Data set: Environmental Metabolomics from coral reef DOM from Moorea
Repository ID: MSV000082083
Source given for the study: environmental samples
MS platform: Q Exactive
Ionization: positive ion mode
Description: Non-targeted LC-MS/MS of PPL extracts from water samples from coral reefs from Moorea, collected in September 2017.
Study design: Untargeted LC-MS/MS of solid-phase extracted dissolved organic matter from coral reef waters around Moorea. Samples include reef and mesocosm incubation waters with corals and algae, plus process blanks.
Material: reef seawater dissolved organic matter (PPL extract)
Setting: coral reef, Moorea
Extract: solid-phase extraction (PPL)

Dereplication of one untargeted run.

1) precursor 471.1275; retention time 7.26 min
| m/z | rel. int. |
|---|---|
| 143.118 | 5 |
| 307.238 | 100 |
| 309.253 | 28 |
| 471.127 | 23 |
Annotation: No confident match or formula.

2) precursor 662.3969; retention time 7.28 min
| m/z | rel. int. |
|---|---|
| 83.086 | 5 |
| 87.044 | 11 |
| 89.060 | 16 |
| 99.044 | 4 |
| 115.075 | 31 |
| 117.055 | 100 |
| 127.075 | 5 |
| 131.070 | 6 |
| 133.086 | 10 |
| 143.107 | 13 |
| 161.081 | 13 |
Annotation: Ion C29H60NO15+, likely [M+NH4]+ of C29H56O15; structure open. Estimated probability 0.96.
Fragment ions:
161.081: C7H13O4+
143.107: C8H15O2+
133.086: C6H13O3+
131.070: C6H11O3+
127.075: C7H11O2+
117.055: C5H9O3+
115.075: C6H11O2+
99.044: C5H7O2+
89.060: C4H9O2+
87.044: C4H7O2+
83.086: C6H11+
Structure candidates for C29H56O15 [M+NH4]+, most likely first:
C=COCCOCCOCCOCCOCCOCCOCCOCCOCCOCCOCCOCCOCC(=O)OC: 0.37
C=COCCOCCOCCOCCOCCOCCOCCOCCOCCOCCOCCOCCOCCC(=O)O: 0.12
other: 0.51

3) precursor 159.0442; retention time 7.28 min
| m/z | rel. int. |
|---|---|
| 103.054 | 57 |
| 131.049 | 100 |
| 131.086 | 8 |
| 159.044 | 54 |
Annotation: Composition C10H7O2+; not identified further. Estimated probability 1.00.
Fragment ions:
159.044: C10H7O2+ (precursor)
131.049: C9H7O+ (loss of CO)
103.054: C8H7+ (loss of C2O2)

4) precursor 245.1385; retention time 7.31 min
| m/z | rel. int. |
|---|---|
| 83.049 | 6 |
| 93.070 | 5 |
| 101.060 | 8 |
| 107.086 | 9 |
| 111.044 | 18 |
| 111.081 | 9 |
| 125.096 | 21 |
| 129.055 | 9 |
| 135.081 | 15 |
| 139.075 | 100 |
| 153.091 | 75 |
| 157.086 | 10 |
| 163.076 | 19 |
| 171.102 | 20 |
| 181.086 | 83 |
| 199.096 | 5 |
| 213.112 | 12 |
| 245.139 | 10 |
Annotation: Composition C12H21O5+; not identified further. Estimated probability 0.98.
Fragment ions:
245.139: C12H21O5+ (precursor)
213.112: C11H17O4+ (loss of CH4O)
199.096: C10H15O4+ (loss of C2H6O)
181.086: C10H13O3+ (loss of C2H8O2)
171.102: C9H15O3+ (loss of C3H6O2)
163.076: C10H11O2+ (loss of C2H10O3)
157.086: C8H13O3+ (loss of C4H8O2)
153.091: C9H13O2+ (loss of C3H8O3)
139.075: C8H11O2+
135.081: C9H11O+
129.055: C6H9O3+
125.096: C8H13O+
111.081: C7H11O+
111.044: C6H7O2+
107.086: C8H11+
101.060: C5H9O2+
93.070: C7H9+
83.049: C5H7O+

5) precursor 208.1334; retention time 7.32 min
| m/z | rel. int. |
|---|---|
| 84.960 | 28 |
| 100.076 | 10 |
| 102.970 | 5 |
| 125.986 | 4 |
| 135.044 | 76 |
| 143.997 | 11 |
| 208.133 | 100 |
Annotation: Composition C12H18NO2+; not identified further. Likely class: Benzene and substituted derivatives. Estimated probability 1.00.
Fragment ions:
208.133: C12H18NO2+ (precursor)
135.044: C8H7O2+ (loss of C4H11N)
100.076: C5H10NO+

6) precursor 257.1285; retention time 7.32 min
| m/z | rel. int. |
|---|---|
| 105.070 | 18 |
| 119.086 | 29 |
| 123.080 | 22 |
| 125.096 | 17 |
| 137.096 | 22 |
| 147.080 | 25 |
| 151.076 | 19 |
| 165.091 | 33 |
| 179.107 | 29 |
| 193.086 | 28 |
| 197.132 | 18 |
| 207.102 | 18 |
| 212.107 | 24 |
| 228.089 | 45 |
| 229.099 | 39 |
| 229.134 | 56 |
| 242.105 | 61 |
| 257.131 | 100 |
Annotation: Composition C15H17N2O2+; not identified further. Estimated probability 1.00.
Fragment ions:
257.131: C15H17N2O2+ (precursor)
242.105: C14H14N2O2+•
229.134: C14H17N2O+ (loss of CO)
228.089: C13H12N2O2+•
212.107: C14H14NO+ (loss of CH3NO)
179.107: C11H15O2+ (loss of C4H2N2)
165.091: C10H13O2+ (loss of C5H4N2)
151.076: C9H11O2+
147.080: C10H11O+
137.096: C9H13O+
125.096: C8H13O+
123.080: C8H11O+
119.086: C9H11+
105.070: C8H9+

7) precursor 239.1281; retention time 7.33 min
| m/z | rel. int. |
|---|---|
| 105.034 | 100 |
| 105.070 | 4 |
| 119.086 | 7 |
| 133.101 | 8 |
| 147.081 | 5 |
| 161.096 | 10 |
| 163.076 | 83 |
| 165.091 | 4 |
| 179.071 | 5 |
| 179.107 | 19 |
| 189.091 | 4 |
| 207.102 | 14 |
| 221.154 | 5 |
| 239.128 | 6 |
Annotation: Ion C13H19O4+, likely [M+H]+ of C13H18O4; structure open. Estimated probability 0.99.
Fragment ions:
239.128: C13H19O4+ (precursor)
207.102: C12H15O3+ (loss of CH4O)
189.091: C12H13O2+ (loss of CH6O2)
179.107: C11H15O2+ (loss of C2H4O2)
179.071: C10H11O3+ (loss of C3H8O)
165.091: C10H13O2+ (loss of C3H6O2)
163.076: C10H11O2+ (loss of C3H8O2)
161.096: C11H13O+ (loss of C2H6O3)
147.081: C10H11O+ (loss of C3H8O3)
133.101: C10H13+
119.086: C9H11+
105.070: C8H9+
105.034: C7H5O+

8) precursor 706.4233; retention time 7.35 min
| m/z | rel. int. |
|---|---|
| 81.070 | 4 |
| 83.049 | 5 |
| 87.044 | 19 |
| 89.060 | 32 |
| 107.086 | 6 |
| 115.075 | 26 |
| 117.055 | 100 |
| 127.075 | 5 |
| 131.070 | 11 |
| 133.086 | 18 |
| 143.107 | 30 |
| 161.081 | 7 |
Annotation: Ion C31H64NO16+, likely [M+NH4]+ of C31H60O16; structure open. Estimated probability 0.94.
Fragment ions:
161.081: C7H13O4+
143.107: C8H15O2+
133.086: C6H13O3+
131.070: C6H11O3+
127.075: C7H11O2+
117.055: C5H9O3+
115.075: C6H11O2+
107.086: C8H11+
89.060: C4H9O2+
87.044: C4H7O2+
83.049: C5H7O+
81.070: C6H9+

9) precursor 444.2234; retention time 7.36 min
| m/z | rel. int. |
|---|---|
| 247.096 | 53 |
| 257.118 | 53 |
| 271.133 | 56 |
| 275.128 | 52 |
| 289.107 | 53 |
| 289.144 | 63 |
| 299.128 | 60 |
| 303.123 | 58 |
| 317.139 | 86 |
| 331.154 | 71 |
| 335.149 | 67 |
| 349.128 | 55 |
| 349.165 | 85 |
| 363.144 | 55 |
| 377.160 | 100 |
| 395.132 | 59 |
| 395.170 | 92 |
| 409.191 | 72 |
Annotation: Ion C21H34NO9+, likely [M+NH4]+ of C21H30O9; structure open. Estimated probability 0.98.
Fragment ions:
395.170: C20H27O8+ (loss of CH7NO)
377.160: C20H25O7+ (loss of CH9NO2)
363.144: C19H23O7+ (loss of C2H11NO2)
349.165: C19H25O6+ (loss of C2H9NO3)
349.128: C18H21O7+ (loss of C3H13NO2)
335.149: C18H23O6+
331.154: C19H23O5+
317.139: C18H21O5+
299.128: C18H19O4+

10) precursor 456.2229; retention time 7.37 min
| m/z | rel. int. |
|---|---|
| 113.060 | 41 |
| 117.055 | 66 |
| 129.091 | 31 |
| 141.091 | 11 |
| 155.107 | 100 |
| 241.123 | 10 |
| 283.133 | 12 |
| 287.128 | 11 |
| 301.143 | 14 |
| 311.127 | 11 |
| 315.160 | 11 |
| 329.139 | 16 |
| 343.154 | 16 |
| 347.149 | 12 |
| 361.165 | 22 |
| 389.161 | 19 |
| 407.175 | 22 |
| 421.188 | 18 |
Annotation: Ion C22H34NO9+, likely [M+NH4]+ of C22H30O9; structure open. Estimated probability 0.93.
Fragment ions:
389.161: C21H25O7+ (loss of CH9NO2)
361.165: C20H25O6+ (loss of C2H9NO3)
347.149: C19H23O6+
343.154: C20H23O5+
329.139: C19H21O5+
315.160: C19H23O4+
311.127: C19H19O4+
241.123: C16H17O2+
155.107: C9H15O2+
141.091: C8H13O2+
129.091: C7H13O2+
117.055: C5H9O3+
113.060: C6H9O2+

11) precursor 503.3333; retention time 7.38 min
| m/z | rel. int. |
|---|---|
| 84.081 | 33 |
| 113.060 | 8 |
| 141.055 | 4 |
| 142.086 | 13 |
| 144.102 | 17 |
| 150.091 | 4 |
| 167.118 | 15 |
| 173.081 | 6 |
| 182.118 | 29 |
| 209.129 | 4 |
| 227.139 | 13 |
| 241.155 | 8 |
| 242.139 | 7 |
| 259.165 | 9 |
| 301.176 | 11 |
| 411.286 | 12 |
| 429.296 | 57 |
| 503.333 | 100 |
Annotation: Ion C25H47N2O8+, likely [M+H]+ of C25H46N2O8; structure open. Likely class: Carboxylic acids and derivatives. Estimated probability 0.96.
Fragment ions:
503.333: C25H47N2O8+ (precursor)
429.296: C22H41N2O6+ (loss of C3H6O2)
411.286: C22H39N2O5+ (loss of C3H8O3)
301.176: C14H25N2O5+
259.165: C12H23N2O4+
242.139: C12H20NO4+
241.155: C12H21N2O3+
227.139: C11H19N2O3+
209.129: C11H17N2O2+
182.118: C10H16NO2+
173.081: C8H13O4+
167.118: C9H15N2O+
150.091: C9H12NO+
144.102: C7H14NO2+
142.086: C7H12NO2+
141.055: C7H9O3+
113.060: C6H9O2+
84.081: C5H10N+

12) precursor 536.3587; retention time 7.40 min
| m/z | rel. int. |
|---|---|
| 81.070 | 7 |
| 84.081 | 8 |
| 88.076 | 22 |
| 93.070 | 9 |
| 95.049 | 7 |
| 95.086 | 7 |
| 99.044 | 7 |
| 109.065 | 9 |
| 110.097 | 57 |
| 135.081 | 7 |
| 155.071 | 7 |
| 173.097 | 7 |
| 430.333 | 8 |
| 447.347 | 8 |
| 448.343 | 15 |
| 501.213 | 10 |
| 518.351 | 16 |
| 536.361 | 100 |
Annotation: Tentative composition C30H50NO7+. Estimated probability 0.84.
Fragment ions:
536.361: C30H50NO7+ (precursor)
448.343: C27H46NO4+ (loss of C3H4O3)
447.347: C28H47O4+ (loss of C2H3NO3)
430.333: C27H44NO3+
173.097: C12H13O+
155.071: C8H11O3+
135.081: C9H11O+
110.097: C7H12N+
109.065: C7H9O+
99.044: C5H7O2+
95.086: C7H11+
95.049: C6H7O+
93.070: C7H9+
88.076: C4H10NO+
84.081: C5H10N+
81.070: C6H9+
